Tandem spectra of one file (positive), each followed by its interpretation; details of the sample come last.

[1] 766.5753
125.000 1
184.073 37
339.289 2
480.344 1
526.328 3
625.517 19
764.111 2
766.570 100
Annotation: ether phosphatidylcholine; PC O-36:5; C44H80NO7P; [M+H]+. RT 6.5 min.
Peak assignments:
  766.570: precursor
  526.328: C28H49NO6P+
  339.289: C21H39O3+
  184.073: C5H15NO4P+

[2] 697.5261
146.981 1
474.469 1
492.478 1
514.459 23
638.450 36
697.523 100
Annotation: [M+Na]+ of SM 32:1;O2, C37H75N2O6P. Confidence 0.97. RT 5.1 min.
Peak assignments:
  697.523: precursor
  638.450: C34H66NNaO6P+

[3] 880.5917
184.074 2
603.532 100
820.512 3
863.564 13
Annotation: phosphatidylinositol; PI 36:2; C45H83O13P; [M+NH4]+. RT 6.0 min.
Peak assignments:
  863.564: C45H84O13P+
  603.532: C39H71O4+

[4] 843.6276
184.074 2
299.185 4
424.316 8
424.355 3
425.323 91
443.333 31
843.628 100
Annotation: No confident match or formula. RT 5.0 min.

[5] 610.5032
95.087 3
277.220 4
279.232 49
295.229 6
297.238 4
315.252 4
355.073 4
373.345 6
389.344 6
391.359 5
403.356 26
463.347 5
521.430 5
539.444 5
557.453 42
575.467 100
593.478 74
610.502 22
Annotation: Likely formula C36H64O6 ([M+NH4]+, ion C36H68NO6+). Confidence 0.98. RT 2.3 min.
Peak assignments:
  610.502: precursor
  593.478: C36H65O6+
  575.467: C36H63O5+
  557.453: C36H61O4+
  539.444: C36H59O3+
  403.356: C27H47O2+
  391.359: C26H47O2+
  373.345: C26H45O+
  279.232: C18H31O2+

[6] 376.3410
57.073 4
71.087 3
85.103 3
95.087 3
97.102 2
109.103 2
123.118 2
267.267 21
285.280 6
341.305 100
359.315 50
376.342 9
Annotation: Likely formula C21H42O4 ([M+NH4]+, ion C21H46NO4+). Likely class: Glycerolipids. Confidence 1.00. RT 3.7 min.
Peak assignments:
  376.342: precursor
  359.315: C21H43O4+
  341.305: C21H41O3+
  285.280: C18H37O2+
  267.267: C18H35O+

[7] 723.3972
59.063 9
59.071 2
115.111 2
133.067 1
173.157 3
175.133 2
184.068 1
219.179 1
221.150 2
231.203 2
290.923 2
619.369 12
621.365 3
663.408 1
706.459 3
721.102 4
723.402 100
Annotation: No annotation. RT 4.3 min.

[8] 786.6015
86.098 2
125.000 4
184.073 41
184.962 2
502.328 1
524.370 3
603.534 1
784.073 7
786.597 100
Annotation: phosphatidylcholine; PC 36:2; C44H84NO8P; [M+H]+. RT 6.8 min.
Peak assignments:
  786.597: precursor
  524.370: C26H55NO7P+
  184.073: C5H15NO4P+
  125.000: C2H6O4P+

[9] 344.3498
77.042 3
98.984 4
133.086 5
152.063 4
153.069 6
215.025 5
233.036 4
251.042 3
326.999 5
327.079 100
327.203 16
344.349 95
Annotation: Unknown. RT 4.6 min.

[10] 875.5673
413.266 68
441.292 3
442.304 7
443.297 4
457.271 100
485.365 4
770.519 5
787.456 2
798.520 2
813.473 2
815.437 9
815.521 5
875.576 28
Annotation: Unknown. RT 5.0 min.

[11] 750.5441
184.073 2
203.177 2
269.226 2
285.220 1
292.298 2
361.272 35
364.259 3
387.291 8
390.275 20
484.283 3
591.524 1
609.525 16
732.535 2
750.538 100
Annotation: Likely formula C43H76NO7P ([M+H]+, ion C43H77NO7P+). Likely class: Glycerophospholipids. Confidence 0.99. RT 6.8 min.
Peak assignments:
  750.538: precursor
  732.535: C43H75NO6P+
  609.525: C41H69O3+
  484.283: C25H43NO6P+
  390.275: C20H41NO4P+
  387.291: C25H39O3+
  364.259: C18H39NO4P+
  361.272: C23H37O3+
  269.226: C20H29+
  184.073: C5H15NO4P+

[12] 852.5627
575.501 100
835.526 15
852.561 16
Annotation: Likely formula C43H79O13P ([M+NH4]+, ion C43H83NO13P+). Likely class: Glycerophospholipids. Confidence 0.97. RT 5.3 min.
Peak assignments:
  852.561: precursor
  575.501: C37H67O4+

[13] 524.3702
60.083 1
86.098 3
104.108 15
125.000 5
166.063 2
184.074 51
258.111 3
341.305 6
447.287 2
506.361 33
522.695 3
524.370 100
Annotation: [M+H]+ of LPC 18:0, C26H54NO7P (rule-based lipid annotation). The spectrum gives chain length, not branching or attachment site. RT 2.4 min.
Peak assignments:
  524.370: precursor
  506.361: C26H53NO6P+
  447.287: C23H44O6P+
  341.305: C21H41O3+
  258.111: C8H21NO6P+
  184.074: C5H15NO4P+
  125.000: C2H6O4P+

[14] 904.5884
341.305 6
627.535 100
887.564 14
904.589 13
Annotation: Likely formula C47H83O13P ([M+NH4]+, ion C47H87NO13P+). Likely class: Glycerophospholipids. Confidence 0.99. RT 6.0 min.
Peak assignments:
  904.589: precursor
  887.564: C47H84O13P+
  627.535: C41H71O4+
  341.305: C21H41O3+

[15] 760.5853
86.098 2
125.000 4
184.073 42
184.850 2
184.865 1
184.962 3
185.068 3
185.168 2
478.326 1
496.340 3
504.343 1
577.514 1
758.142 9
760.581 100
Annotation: Lipid: PC 34:1 (C42H82NO8P, [M+H]+). RT 6.7 min.
Peak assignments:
  760.581: precursor
  496.340: C24H51NO7P+
  184.073: C5H15NO4P+
  125.000: C2H6O4P+

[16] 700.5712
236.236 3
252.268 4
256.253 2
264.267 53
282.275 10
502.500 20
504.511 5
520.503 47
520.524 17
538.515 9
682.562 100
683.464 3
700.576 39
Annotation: hexosylceramide; HexCer 18:1;O2/16:0; C40H77NO8; [M+H]+. RT 6.2 min.
Peak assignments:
  700.576: precursor
  682.562: C40H76NO7+
  504.511: C34H66NO+
  502.500: C34H64NO+
  252.268: C17H34N+

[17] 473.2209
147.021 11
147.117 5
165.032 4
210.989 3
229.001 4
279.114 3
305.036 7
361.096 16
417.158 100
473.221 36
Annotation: Unassigned. RT 4.6 min.

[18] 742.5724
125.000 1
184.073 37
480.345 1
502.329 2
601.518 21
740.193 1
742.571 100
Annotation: Level 3: PC O-34:3 | C42H80NO7P | [M+H]+. RT 6.5 min.
Peak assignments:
  742.571: precursor
  601.518: C39H69O4+
  502.329: C26H49NO6P+
  184.073: C5H15NO4P+

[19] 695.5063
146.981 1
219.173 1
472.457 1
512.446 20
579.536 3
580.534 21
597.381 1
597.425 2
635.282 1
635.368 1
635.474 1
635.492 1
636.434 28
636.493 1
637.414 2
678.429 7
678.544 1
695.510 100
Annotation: [M+Na]+ of SM 32:2;O2, C37H73N2O6P. Confidence 0.93. RT 4.6 min.
Peak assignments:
  695.510: precursor
  636.434: C34H64NNaO6P+

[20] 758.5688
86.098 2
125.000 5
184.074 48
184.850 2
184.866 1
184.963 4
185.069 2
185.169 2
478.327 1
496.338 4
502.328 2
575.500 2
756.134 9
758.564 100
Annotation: Fragments are those of a phosphatidylcholine. Mass fits PC 34:2, C42H80NO8P, as [M+H]+. RT 6.2 min.
Peak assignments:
  758.564: precursor
  496.338: C24H51NO7P+
  184.074: C5H15NO4P+
  125.000: C2H6O4P+

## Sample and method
Source: Homo sapiens
Clinical group: control
Material: plasma
Dataset: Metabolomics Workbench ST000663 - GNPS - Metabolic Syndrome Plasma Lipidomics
